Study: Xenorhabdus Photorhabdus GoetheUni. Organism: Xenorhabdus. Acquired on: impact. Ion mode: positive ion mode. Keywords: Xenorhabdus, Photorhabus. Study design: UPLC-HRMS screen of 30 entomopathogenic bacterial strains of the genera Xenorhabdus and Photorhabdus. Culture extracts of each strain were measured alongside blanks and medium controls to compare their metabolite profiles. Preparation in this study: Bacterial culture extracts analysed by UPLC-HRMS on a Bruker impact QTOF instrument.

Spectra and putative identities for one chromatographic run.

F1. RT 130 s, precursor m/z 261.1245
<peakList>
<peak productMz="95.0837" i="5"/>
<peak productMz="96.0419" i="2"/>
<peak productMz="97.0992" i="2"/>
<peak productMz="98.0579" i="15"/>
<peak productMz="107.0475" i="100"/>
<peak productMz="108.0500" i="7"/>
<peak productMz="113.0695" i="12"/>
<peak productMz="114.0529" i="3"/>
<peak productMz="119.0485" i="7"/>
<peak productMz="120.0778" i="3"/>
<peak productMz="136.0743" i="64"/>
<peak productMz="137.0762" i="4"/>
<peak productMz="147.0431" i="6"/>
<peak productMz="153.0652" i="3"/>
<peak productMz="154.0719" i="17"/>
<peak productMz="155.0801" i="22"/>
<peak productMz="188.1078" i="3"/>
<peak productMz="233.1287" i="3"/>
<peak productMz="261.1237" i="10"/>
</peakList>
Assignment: Neutral formula C14H16N2O3 ([M+H]+); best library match cyclo(tyrosyl-prolyl), SMILES O=C1C(Cc2ccc(O)cc2)NC(=O)C2CCCN12.
Fragment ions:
- 98.0579 = C5H8NO+
- 107.0475 = C7H7O+ hydroxybenzyl
- 113.0695 = C5H9N2O+
- 114.0529 = C5H8NO2+
- 119.0485 = C8H7O+
- 136.0743 = C8H10NO+ tyrosine immonium
- 147.0431 = C9H7O2+
- 153.0652 = C7H9N2O2+ (*C1NC(=O)C2CCCN2C1=O)
- 155.0801 = C7H11N2O2+ (*C1NC(=O)C2CCCN2C1=O)
- 233.1287 = C13H17N2O2+
- 261.1237 = C14H17N2O3+ precursor

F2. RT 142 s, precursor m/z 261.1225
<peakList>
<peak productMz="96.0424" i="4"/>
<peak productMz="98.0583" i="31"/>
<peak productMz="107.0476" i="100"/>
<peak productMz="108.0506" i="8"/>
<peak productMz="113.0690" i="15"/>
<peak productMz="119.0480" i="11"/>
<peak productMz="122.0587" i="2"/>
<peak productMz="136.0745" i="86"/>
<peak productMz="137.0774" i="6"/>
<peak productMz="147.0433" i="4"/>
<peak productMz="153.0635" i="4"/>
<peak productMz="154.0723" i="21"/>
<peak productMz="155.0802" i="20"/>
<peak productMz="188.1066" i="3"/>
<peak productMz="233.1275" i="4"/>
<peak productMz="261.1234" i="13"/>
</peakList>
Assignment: cyclo(tyrosyl-prolyl), C14H16N2O3, [M+H]+, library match (level 2). SMILES c1cc(O)ccc1CC1NC(=O)C2CCCN2C1=O Stereochemistry is not determined.
Fragment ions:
- 98.0583 = C5H8NO+
- 107.0476 = C7H7O+ hydroxybenzyl
- 113.0690 = C5H9N2O+
- 119.0480 = C8H7O+
- 136.0745 = C8H10NO+ tyrosine immonium
- 147.0433 = C9H7O2+
- 153.0635 = C7H9N2O2+ (*C1NC(=O)C2CCCN2C1=O)
- 155.0802 = C7H11N2O2+ (*C1NC(=O)C2CCCN2C1=O)
- 188.1066 = C12H14NO+
- 233.1275 = C13H17N2O2+
- 261.1234 = C14H17N2O3+ precursor

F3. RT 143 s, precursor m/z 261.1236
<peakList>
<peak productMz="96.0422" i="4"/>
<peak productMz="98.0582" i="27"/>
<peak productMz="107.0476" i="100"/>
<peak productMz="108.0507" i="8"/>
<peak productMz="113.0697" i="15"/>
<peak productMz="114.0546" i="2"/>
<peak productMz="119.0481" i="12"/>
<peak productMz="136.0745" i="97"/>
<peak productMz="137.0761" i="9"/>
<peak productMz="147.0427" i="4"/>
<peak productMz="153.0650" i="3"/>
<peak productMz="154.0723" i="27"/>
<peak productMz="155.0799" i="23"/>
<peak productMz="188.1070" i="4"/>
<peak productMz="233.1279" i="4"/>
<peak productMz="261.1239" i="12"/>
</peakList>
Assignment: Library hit: cyclo(tyrosyl-prolyl); C14H16N2O3; [M+H]+; O=C1NC(Cc2ccc(O)cc2)C(=O)N2CCCC12. A positional isomer or stereoisomer could give the same spectrum.
Fragment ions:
- 96.0422 = C5H6NO+
- 98.0582 = C5H8NO+
- 107.0476 = C7H7O+ hydroxybenzyl
- 113.0697 = C5H9N2O+
- 114.0546 = C5H8NO2+
- 119.0481 = C8H7O+
- 136.0745 = C8H10NO+ tyrosine immonium
- 147.0427 = C9H7O2+
- 153.0650 = C7H9N2O2+ (*C1NC(=O)C2CCCN2C1=O)
- 155.0799 = C7H11N2O2+ (*C1NC(=O)C2CCCN2C1=O)
- 188.1070 = C12H14NO+
- 233.1279 = C13H17N2O2+
- 261.1239 = C14H17N2O3+ precursor

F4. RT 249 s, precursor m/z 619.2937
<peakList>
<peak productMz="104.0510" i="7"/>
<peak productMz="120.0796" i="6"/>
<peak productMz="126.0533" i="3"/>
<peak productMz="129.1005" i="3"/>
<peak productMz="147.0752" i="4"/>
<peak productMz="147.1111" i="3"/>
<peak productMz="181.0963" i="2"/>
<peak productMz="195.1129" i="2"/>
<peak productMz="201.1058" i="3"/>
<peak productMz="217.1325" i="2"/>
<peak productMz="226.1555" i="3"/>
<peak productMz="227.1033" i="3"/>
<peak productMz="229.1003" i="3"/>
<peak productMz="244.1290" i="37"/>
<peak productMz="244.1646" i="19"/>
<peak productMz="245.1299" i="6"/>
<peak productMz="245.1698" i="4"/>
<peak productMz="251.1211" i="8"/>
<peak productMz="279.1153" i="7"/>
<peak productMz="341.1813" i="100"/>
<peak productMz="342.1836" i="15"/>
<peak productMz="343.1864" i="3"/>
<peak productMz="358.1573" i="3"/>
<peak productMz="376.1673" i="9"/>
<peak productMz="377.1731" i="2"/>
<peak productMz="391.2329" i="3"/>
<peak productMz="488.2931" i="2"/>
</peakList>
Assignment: Likely formula C29H42N6O7S ([M+H]+, ion C29H43N6O7S+). Estimated probability 0.94.
Fragment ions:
- 104.0510 = C4H10NS+
- 120.0796 = C8H10N+
- 147.0752 = C5H11N2O3+
Structure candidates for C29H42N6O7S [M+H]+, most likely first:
- CSCCC(N)C(=O)NC(Cc1ccccc1)C(=O)N1CCCC1C(=O)N1CCCC1C(=O)NC(CCC(N)=O)C(=O)O (in silico): 0.22
- none of these: 0.78

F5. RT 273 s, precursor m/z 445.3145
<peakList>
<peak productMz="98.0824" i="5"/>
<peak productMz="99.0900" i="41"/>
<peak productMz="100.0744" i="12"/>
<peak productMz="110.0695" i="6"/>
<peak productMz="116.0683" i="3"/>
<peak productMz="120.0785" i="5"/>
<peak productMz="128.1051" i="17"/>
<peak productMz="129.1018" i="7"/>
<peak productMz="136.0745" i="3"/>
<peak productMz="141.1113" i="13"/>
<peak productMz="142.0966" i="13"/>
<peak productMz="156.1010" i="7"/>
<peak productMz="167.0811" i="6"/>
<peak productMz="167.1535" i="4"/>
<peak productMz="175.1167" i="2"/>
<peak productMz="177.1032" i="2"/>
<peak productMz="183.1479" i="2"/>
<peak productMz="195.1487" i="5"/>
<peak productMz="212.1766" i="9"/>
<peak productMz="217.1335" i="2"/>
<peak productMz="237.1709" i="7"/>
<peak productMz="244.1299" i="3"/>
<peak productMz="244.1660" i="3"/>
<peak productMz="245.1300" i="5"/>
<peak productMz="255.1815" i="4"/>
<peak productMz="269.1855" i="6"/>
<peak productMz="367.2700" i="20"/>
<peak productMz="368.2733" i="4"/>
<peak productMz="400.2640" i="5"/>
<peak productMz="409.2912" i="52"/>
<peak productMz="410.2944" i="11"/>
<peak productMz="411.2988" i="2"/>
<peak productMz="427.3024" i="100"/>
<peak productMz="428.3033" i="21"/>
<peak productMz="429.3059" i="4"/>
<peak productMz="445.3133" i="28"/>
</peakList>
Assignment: Ion formula C20H41N6O5+; adduct and structure open. Another ion of the same compound would help confirm this. Estimated probability 0.92.
Fragment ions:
- 99.0900 = C5H11N2+
- 100.0744 = C5H10NO+
- 110.0695 = C5H8N3+
- 120.0785 = C8H10N+
- 128.1051 = C7H14NO+
- 129.1018 = C6H13N2O+
- 141.1113 = C6H13N4+
- 142.0966 = C6H12N3O+
- 156.1010 = C8H14NO2+
- 167.0811 = C8H11N2O2+
- 167.1535 = C10H19N2+
- 195.1487 = C11H19N2O+
- 237.1709 = C12H21N4O+
- 367.2700 = C19H35N4O3+
- 409.2912 = C20H37N6O3+
- 427.3024 = C20H39N6O4+
- 445.3133 = C20H41N6O5+ precursor

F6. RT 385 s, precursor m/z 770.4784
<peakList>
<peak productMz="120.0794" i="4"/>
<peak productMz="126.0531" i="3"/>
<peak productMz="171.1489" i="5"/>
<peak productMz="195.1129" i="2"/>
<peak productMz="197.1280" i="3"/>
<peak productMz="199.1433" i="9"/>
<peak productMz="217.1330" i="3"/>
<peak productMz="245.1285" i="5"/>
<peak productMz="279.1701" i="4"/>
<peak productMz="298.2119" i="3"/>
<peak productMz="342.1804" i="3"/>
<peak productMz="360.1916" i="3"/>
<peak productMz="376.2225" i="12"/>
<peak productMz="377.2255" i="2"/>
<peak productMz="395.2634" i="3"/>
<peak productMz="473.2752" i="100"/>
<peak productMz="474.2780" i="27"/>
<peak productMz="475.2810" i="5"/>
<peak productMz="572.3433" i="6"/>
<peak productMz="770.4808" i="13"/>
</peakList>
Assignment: Likely formula C40H63N7O8 ([M+H]+, ion C40H64N7O8+). Class: Polypeptides. Estimated probability 0.96.
Fragment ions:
- 171.1489 = C9H19N2O+
- 199.1433 = C10H19N2O2+
- 770.4808 = C40H64N7O8+ precursor
Structure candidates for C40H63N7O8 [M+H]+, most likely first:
- CC(C)CC(NC(=O)C(Cc1ccccc1)NC(=O)C1CCCN1C(=O)C1CCCN1C(=O)C(NC(=O)C(NC(=O)C(N)C(C)C)C(C)C)C(C)C)C(=O)O (in silico): 0.15
- none of these: 0.85

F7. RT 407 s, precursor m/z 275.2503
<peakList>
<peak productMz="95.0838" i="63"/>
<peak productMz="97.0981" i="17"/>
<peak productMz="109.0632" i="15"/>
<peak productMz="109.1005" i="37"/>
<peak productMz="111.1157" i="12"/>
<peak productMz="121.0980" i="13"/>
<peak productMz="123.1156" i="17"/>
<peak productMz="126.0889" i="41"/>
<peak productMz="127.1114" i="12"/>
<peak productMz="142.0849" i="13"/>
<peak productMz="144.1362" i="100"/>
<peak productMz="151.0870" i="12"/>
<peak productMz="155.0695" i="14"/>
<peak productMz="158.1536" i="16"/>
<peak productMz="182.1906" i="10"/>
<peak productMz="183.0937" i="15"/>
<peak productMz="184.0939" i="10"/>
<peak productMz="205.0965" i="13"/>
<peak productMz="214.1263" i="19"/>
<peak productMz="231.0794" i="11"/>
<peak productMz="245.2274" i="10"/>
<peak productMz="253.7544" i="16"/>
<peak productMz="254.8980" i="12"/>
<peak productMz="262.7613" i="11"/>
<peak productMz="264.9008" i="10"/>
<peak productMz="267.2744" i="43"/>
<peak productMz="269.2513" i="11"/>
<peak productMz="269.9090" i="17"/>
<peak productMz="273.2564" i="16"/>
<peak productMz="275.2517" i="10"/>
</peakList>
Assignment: No confident match or formula.

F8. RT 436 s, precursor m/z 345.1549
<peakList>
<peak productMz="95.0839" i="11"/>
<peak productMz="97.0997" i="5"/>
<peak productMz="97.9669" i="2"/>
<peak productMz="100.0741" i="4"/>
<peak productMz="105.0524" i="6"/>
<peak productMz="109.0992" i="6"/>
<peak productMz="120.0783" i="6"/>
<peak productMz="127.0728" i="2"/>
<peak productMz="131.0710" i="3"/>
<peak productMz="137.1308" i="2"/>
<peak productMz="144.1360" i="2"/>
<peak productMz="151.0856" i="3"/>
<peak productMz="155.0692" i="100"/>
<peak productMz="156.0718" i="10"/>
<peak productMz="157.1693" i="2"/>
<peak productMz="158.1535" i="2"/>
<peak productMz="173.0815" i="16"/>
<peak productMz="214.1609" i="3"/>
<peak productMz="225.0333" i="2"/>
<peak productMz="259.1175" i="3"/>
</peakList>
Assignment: Ion formula C16H25O8+; adduct and structure open. Estimated probability 0.98.
Fragment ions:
- 95.0839 = C7H11+
- 97.0997 = C7H13+
- 105.0524 = C4H9O3+
- 109.0992 = C8H13+
- 155.0692 = C8H11O3+

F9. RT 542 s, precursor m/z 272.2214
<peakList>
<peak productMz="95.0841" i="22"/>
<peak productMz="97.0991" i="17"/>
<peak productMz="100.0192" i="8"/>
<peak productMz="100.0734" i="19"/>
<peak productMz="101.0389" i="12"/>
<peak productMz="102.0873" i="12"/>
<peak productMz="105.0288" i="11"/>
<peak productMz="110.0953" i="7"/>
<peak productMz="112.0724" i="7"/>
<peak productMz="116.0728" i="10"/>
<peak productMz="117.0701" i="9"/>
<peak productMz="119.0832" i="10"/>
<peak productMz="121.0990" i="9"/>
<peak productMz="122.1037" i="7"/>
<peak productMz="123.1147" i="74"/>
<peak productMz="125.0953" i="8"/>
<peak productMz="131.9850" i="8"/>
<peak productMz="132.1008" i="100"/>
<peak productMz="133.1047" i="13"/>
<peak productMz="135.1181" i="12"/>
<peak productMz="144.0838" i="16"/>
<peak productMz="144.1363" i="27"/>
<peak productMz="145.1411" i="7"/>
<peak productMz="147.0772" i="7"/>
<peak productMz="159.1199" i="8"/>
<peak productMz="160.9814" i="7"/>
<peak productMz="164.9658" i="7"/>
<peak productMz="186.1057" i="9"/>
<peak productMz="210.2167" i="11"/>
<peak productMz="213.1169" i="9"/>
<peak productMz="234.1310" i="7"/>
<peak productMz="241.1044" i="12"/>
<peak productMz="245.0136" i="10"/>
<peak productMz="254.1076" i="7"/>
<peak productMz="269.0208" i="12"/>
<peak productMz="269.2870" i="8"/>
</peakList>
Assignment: Ion formula C15H30NO3+; adduct and structure open. Estimated probability 0.98.
Fragment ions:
- 95.0841 = C7H11+
- 97.0991 = C7H13+
- 100.0734 = C5H10NO+
- 101.0389 = C8H5+
- 110.0953 = C7H12N+
- 117.0701 = C9H9+
- 119.0832 = C9H11+
- 121.0990 = C9H13+
- 123.1147 = C9H15+
- 125.0953 = C8H13O+
- 132.1008 = C6H14NO2+
- 144.1363 = C8H18NO+
- 147.0772 = C10H11O+

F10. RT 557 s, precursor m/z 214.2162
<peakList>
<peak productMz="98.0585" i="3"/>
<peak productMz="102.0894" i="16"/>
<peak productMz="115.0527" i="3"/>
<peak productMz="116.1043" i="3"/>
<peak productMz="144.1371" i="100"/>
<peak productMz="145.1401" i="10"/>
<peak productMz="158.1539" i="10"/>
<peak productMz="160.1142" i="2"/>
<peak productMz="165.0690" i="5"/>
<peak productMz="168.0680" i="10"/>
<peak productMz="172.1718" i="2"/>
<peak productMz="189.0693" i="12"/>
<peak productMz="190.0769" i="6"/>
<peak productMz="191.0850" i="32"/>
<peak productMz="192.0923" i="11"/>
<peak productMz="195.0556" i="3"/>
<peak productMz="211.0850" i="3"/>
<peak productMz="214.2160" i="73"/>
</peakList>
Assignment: Likely formula C13H27NO ([M+H]+, ion C13H28NO+). Estimated probability 0.96.
Fragment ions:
- 102.0894 = C5H12NO+
- 144.1371 = C8H18NO+
- 158.1539 = C9H20NO+
- 214.2160 = C13H28NO+ precursor
Structure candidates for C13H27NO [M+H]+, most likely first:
- N-pentyloctanamide, CCCCCCCC(=O)NCCCCC: 0.19
- N-(2,2-dimethylpropyl)octanamide, CCCCCCCC(=O)NCC(C)(C)C: 0.04
- 6-methyl-N-pentylheptanamide, CCCCCNC(=O)CCCCC(C)C: 0.04
- none of these: 0.73

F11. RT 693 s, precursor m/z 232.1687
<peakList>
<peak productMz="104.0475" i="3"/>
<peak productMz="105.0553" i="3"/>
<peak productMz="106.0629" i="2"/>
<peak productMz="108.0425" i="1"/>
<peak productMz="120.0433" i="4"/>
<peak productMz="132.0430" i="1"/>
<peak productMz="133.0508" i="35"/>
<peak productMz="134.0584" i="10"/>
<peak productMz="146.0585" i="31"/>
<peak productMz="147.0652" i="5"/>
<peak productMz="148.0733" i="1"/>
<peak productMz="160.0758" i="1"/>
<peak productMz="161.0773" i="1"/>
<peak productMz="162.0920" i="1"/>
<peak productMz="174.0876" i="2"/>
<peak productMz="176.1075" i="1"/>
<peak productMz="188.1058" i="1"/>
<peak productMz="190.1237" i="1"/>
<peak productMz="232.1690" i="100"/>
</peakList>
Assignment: Likely formula C15H21NO ([M+H]+, ion C15H22NO+). Estimated probability 0.99.
Fragment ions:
- 104.0475 = C7H6N+
- 106.0629 = C7H8N+
- 120.0433 = C7H6NO+
- 134.0584 = C8H8NO+
- 146.0585 = C9H8NO+
- 160.0758 = C10H10NO+
- 232.1690 = C15H22NO+ precursor
Structure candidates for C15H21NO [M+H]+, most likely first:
- 2-octyl-1,3-benzoxazole, CCCCCCCCc1nc2ccccc2o1: 0.49
- none of these: 0.51

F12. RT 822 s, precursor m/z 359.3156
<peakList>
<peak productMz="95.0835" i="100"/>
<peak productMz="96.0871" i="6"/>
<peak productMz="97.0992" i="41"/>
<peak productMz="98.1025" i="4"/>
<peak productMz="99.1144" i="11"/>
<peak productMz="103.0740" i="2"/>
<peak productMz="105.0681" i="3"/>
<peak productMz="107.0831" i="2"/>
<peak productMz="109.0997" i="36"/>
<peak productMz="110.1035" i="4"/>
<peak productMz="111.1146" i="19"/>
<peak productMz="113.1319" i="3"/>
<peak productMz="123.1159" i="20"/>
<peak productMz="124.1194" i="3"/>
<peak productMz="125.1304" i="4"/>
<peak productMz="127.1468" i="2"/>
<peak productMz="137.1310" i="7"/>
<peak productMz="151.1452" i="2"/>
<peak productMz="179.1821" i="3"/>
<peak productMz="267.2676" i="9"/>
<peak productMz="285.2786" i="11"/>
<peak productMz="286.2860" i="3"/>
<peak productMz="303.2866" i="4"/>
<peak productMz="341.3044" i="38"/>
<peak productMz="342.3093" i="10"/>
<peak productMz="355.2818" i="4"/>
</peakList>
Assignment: [M+H]+ of MG 18:0, C21H42O4. Estimated probability 0.90.
Fragment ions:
- 95.0835 = C7H11+
- 97.0992 = C7H13+
- 99.1144 = C7H15+
- 109.0997 = C8H13+
- 111.1146 = C8H15+
- 123.1159 = C9H15+
- 125.1304 = C9H17+
- 137.1310 = C10H17+
- 267.2676 = C18H35O+
- 285.2786 = C18H37O2+
- 303.2866 = C18H39O3+
- 341.3044 = C21H41O3+
